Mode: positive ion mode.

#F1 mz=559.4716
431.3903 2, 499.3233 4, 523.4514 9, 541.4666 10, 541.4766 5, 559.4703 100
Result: The ion is C36H63O4+. Estimated probability 0.91. Eluted at 212 s.
Fragment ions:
431.3903: C29H51O2+ (loss of C7H12O2)
523.4514: C36H59O2+ (loss of 2 H2O)
541.4666: C36H61O3+ (loss of H2O)
559.4703: C36H63O4+ (precursor)

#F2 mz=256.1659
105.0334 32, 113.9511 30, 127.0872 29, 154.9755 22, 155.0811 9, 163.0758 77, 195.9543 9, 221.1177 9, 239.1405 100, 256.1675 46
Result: C12H22N3O3+ fits the precursor and fragments; [M+H]+ of C12H21N3O3. Structure not assigned. Eluted at 214 s.
Fragment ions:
105.0334: C7H5O+ (loss of C5H17N3O2)
127.0872: C6H11N2O+ (loss of C6H11NO2)
155.0811: C7H11N2O2+ (loss of C5H11NO)
163.0758: C10H11O2+ (loss of C2H11N3O)
239.1405: C12H19N2O3+ (loss of NH3)
256.1675: C12H22N3O3+ (precursor)

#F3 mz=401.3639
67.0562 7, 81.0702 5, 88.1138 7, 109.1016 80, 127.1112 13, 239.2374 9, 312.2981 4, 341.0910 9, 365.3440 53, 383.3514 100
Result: Likely formula C24H48O4 ([M+H]+, ion C24H49O4+). Likely class: Fatty Acyls. Estimated probability 1.00. Eluted at 217 s.
Fragment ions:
81.0702: C6H9+
109.1016: C8H13+
127.1112: C8H15O+
239.2374: C16H31O+ (loss of C8H18O3)
365.3440: C24H45O2+ (loss of 2 H2O)
383.3514: C24H47O3+ (loss of H2O)

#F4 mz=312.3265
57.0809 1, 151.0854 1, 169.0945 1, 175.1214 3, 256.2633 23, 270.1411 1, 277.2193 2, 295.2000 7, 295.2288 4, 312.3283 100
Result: Likely formula C20H41NO ([M+H]+, ion C20H42NO+). Estimated probability 0.93. Eluted at 221 s.
Candidates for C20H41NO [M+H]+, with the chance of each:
CCCCCCCCCCCCCCC(=O)N(C)CCCC (in silico), p=5%
amylamine-C15:0, CCCCCCCCCCCCCCC(=O)NCCCCC, p=4%
Palmitamide, N-isobutyl-, CCCCCCCCCCCCCCCC(=O)NCC(C)C, p=3%
something else, p=88%
Fragment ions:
256.2633: C16H34NO+ (loss of C4H8)
312.3283: C20H42NO+ (precursor)

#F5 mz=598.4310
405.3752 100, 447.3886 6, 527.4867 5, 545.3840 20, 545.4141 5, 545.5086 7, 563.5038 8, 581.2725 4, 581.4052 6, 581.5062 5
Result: Likely formula C33H56O8 ([M+NH4]+, ion C33H60NO8+). Estimated probability 0.93. Eluted at 228 s.
Candidates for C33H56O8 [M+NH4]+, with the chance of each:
CCCCCCCCCCCCCCCCCCCCCc1cc(O)cc(OC2OC(C(=O)O)C(O)C(O)C2O)c1 (in silico), p=21%
something else, p=79%
Fragment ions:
405.3752: C27H49O2+ (loss of C6H11NO6)
545.3840: C33H53O6+ (loss of 2 H2O + NH3)
581.4052: C33H57O8+ (loss of NH3)

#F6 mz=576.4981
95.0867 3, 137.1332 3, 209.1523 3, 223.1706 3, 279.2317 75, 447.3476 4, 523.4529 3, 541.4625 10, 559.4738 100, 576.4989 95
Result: Likely formula C36H62O4 ([M+NH4]+, ion C36H66NO4+). Likely class: Fatty Acyls. Estimated probability 0.98. Eluted at 235 s.
Fragment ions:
279.2317: C18H31O2+
541.4625: C36H61O3+ (loss of H2O + NH3)
559.4738: C36H63O4+ (loss of NH3)
576.4989: C36H66NO4+ (precursor)

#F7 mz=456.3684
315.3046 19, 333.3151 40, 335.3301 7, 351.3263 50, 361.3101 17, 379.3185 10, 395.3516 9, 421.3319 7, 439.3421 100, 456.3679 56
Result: Likely formula C26H46O5 ([M+NH4]+, ion C26H50NO5+). Estimated probability 0.99. Eluted at 238 s.
Candidates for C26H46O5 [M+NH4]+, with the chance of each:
CCCCCCCCCCCCCCCCCC=C1CC(CO)(COC(C)=O)OC1=O, p=46%
something else, p=54%
Fragment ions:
315.3046: C23H39+ (loss of C3H11NO5)
333.3151: C23H41O+ (loss of C3H9NO4)
335.3301: C23H43O+ (loss of C3H7NO4)
351.3263: C23H43O2+ (loss of C3H7NO3)
361.3101: C24H41O2+ (loss of C2H9NO3)
395.3516: C25H47O3+ (loss of CH3NO2)
421.3319: C26H45O4+ (loss of H2O + NH3)
439.3421: C26H47O5+ (loss of NH3)
456.3679: C26H50NO5+ (precursor)

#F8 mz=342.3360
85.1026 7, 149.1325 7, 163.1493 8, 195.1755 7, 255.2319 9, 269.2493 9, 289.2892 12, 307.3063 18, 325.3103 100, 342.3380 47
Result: The ion is C21H44NO2+. Estimated probability 0.99. Eluted at 242 s.
Candidates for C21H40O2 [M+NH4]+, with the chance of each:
10-[(1R,2S)-2-octylcyclopropyl]decanoic acid, CCCCCCCCC1CC1CCCCCCCCCC(=O)O, p=10%
something else, p=90%
Fragment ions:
85.1026: C6H13+
149.1325: C11H17+ (loss of C10H27NO2)
163.1493: C12H19+ (loss of C9H25NO2)
255.2319: C16H31O2+ (loss of C5H13N)
269.2493: C17H33O2+ (loss of C4H11N)
289.2892: C21H37+ (loss of 2 H2O + NH3)
325.3103: C21H41O2+ (loss of NH3)
342.3380: C21H44NO2+ (precursor)

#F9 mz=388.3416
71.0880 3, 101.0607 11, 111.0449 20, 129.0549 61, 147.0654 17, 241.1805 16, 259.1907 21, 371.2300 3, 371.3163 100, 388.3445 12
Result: The ion is C22H46NO4+. Likely class: Fatty Acyls. Estimated probability 1.00. Eluted at 250 s.
Fragment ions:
101.0607: C5H9O2+
111.0449: C6H7O2+
129.0549: C6H9O3+
147.0654: C6H11O4+
259.1907: C14H27O4+ (loss of C8H19N)
371.3163: C22H43O4+ (loss of NH3)
388.3445: C22H46NO4+ (precursor)

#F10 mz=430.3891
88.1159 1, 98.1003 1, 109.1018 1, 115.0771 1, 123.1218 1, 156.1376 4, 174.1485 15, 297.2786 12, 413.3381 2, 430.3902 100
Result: Likely formula C25H51NO4 ([M+H]+, ion C25H52NO4+). Estimated probability 0.96. Eluted at 258 s.
Candidates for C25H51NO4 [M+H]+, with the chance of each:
CCCCCCCCCCCCCCCC(=O)OC(C)CN(CC(C)O)CC(C)O (in silico), p=17%
something else, p=83%
Fragment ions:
109.1018: C8H13+
156.1376: C9H18NO+
174.1485: C9H20NO2+
297.2786: C19H37O2+ (loss of C6H15NO2)
430.3902: C25H52NO4+ (precursor)

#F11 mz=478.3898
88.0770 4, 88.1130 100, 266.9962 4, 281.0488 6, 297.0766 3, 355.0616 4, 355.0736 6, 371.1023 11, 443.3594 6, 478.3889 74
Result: The ion is C29H52NO4+. This ion alone may not settle the call. Estimated probability 0.91. Eluted at 263 s.

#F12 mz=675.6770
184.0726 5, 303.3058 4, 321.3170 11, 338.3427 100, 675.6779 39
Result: The ion is C44H87N2O2+. Likely class: Fatty Acyls. Estimated probability 0.98. Eluted at 272 s.
Fragment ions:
303.3058: C22H39+
321.3170: C22H41O+
338.3427: C22H44NO+
675.6779: C44H87N2O2+ (precursor)

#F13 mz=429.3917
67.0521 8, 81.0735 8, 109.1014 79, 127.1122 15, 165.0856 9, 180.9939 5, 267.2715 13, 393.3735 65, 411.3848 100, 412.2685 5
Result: Likely formula C26H52O4 ([M+H]+, ion C26H53O4+). Likely class: Fatty Acyls. Estimated probability 1.00. Eluted at 275 s.
Fragment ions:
109.1014: C8H13+
127.1122: C8H15O+
393.3735: C26H49O2+ (loss of 2 H2O)
411.3848: C26H51O3+ (loss of H2O)

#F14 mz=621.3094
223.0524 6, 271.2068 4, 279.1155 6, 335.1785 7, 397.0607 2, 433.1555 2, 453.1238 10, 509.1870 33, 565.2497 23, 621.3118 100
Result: Likely formula C33H50O7P2 ([M+H]+, ion C33H51O7P2+). Likely class: Benzene and substituted derivatives. Estimated probability 0.94. Eluted at 288 s.
Candidates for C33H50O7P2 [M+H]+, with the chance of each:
CC(C)(C)c1ccc(OP2OCC3(CO2)COP(=O)(Oc2ccc(C(C)(C)C)cc2C(C)(C)C)OC3)c(C(C)(C)C)c1, p=30%
CC(C)(C)c1ccc(OP2(=O)OCC3(CO2)COP(=O)(c2ccc(C(C)(C)C)cc2C(C)(C)C)OC3)c(C(C)(C)C)c1 (in silico), p=4%
something else, p=66%
Fragment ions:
223.0524: C11H12O3P+
271.2068: C19H27O+
397.0607: C17H19O7P2+
433.1555: C19H31O7P2+ (loss of C14H20)
453.1238: C21H27O7P2+ (loss of C12H24)
509.1870: C25H35O7P2+ (loss of C8H16)
565.2497: C29H43O7P2+ (loss of C4H8)
621.3118: C33H51O7P2+ (precursor)

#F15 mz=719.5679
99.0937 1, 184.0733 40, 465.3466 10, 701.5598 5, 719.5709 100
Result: Likely formula C39H79N2O7P ([M+H]+, ion C39H80N2O7P+). Estimated probability 0.92. Eluted at 295 s.
Fragment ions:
184.0733: C5H15NO4P+
465.3466: C23H50N2O5P+
701.5598: C39H78N2O6P+ (loss of H2O)
719.5709: C39H80N2O7P+ (precursor)

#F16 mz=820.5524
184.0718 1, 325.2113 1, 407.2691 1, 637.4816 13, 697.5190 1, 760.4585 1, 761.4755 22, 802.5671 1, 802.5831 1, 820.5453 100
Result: Likely formula C44H80NO9P ([M+Na]+, ion C44H80NNaO9P+). Likely class: Glycerophospholipids. Estimated probability 0.91. Eluted at 317 s.
Fragment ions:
761.4755: C41H71NaO9P+ (loss of C3H9N)
820.5453: C44H80NNaO9P+ (precursor)

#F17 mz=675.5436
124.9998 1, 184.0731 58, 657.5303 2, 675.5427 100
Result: Likely formula C37H75N2O6P ([M+H]+, ion C37H76N2O6P+). Likely class: Sphingolipids. Estimated probability 0.98. Eluted at 321 s.
Fragment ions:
184.0731: C5H15NO4P+
675.5427: C37H76N2O6P+ (precursor)

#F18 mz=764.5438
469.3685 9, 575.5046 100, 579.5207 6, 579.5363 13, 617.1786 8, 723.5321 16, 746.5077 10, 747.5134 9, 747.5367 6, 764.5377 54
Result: PG 34:2, C40H75O10P, [M+NH4]+; phosphatidylglycerol (or its isomer BMP) by its class-specific fragments. Sum composition; the individual chains are not resolved. Eluted at 325 s.
Fragment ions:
469.3685: C24H54O6P+
575.5046: C37H67O4+ (loss of C3H12NO6P)
579.5363: C37H71O4+ (loss of C3H8NO6P)
746.5077: C40H75O10P+•
747.5134: C40H76O10P+ (loss of NH3)
764.5377: C40H79NO10P+ (precursor)

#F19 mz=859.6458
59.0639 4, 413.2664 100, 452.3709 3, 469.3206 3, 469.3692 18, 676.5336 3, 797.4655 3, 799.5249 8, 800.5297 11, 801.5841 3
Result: Unknown. Eluted at 330 s.

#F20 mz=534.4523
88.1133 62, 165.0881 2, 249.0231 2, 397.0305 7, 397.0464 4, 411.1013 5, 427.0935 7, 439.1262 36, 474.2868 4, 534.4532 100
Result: No annotation. Eluted at 332 s.

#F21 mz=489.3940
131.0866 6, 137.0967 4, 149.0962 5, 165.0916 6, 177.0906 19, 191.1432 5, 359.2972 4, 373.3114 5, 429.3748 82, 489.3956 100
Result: The ion is C31H53O4+. Estimated probability 0.98. Eluted at 341 s.
Fragment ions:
131.0866: C10H11+
137.0967: C9H13O+
149.0962: C10H13O+
165.0916: C10H13O2+
177.0906: C11H13O2+
191.1432: C13H19O+
359.2972: C24H39O2+ (loss of C7H14O2)
373.3114: C25H41O2+ (loss of C6H12O2)
429.3748: C29H49O2+ (loss of C2H4O2)
489.3956: C31H53O4+ (precursor)

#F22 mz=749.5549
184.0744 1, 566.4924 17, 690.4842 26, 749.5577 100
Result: Likely formula C41H79N2O6P ([M+Na]+, ion C41H79N2NaO6P+). Estimated probability 0.99. Eluted at 343 s.
Fragment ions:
690.4842: C38H70NNaO6P+ (loss of C3H9N)
749.5577: C41H79N2NaO6P+ (precursor)

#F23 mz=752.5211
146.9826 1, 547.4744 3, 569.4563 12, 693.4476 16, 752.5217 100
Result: Likely formula C40H76NO8P ([M+Na]+, ion C40H76NNaO8P+). Likely class: Glycerophospholipids. Estimated probability 0.98. Eluted at 350 s.
Fragment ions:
146.9826: C2H5NaO4P+
693.4476: C37H67NaO8P+ (loss of C3H9N)
752.5217: C40H76NNaO8P+ (precursor)

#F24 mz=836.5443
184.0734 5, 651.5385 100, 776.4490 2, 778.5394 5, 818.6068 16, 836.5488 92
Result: PS 40:6, C46H78NO10P, [M+H]+; phosphatidylserine by its class-specific fragments. Sum composition; the individual chains are not resolved. Eluted at 350 s.
Fragment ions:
778.5394: C44H77NO8P+ (loss of C2H2O2)
836.5488: C46H79NO10P+ (precursor)

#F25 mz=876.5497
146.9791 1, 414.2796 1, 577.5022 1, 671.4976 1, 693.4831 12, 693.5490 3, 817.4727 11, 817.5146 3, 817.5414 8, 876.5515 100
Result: Likely formula C50H80NO8P ([M+Na]+, ion C50H80NNaO8P+). Likely class: Glycerophospholipids. Estimated probability 0.91. Eluted at 351 s.

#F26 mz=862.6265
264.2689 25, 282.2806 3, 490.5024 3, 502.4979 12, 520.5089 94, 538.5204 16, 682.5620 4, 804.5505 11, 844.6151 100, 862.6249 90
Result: The ion is C46H88NO13+. Likely class: Sphingolipids. Estimated probability 1.00. Eluted at 353 s.
Fragment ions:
264.2689: C18H34N+
502.4979: C34H64NO+
520.5089: C34H66NO2+
538.5204: C34H68NO3+
682.5620: C40H76NO7+ (loss of C6H12O6)
804.5505: C42H78NO13+ (loss of C4H10)
844.6151: C46H86NO12+ (loss of H2O)
862.6249: C46H88NO13+ (precursor)

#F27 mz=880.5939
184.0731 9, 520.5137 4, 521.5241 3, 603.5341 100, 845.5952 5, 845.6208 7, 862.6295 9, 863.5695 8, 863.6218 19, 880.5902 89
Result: [M+NH4]+ of PI 36:2, C45H83O13P (rule-based lipid annotation). Only the total of carbons and double bonds is known. Eluted at 353 s.
Fragment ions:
603.5341: C39H71O4+
863.5695: C45H84O13P+ (loss of NH3)
880.5902: C45H87NO13P+ (precursor)

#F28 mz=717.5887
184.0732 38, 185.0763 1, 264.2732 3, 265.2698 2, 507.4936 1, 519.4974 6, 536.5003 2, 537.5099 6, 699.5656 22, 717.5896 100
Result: [M+H]+ of SM 35:1;O2, C40H81N2O6P (rule-based lipid annotation). Sum composition; the individual chains are not resolved. Eluted at 355 s.
Fragment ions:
184.0732: C5H15NO4P+
519.4974: C38H63+ (loss of C2H19N2O6P)
717.5896: C40H82N2O6P+ (precursor)

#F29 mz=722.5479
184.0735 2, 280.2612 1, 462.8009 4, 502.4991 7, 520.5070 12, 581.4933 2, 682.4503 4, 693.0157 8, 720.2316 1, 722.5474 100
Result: The ion is C40H78NNaO6P+. This ion alone may not settle the call. Estimated probability 0.97. Eluted at 357 s.
Fragment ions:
280.2612: C16H35NNaO+
722.5474: C40H78NNaO6P+ (precursor)

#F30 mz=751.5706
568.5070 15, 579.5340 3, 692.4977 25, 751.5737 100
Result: [M+Na]+ of SM 36:2;O2, C41H81N2O6P. Estimated probability 1.00. Eluted at 373 s.
Fragment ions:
692.4977: C38H72NNaO6P+ (loss of C3H9N)
751.5737: C41H81N2NaO6P+ (precursor)

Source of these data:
Run type: pooled QC
Method: positive mode
Project: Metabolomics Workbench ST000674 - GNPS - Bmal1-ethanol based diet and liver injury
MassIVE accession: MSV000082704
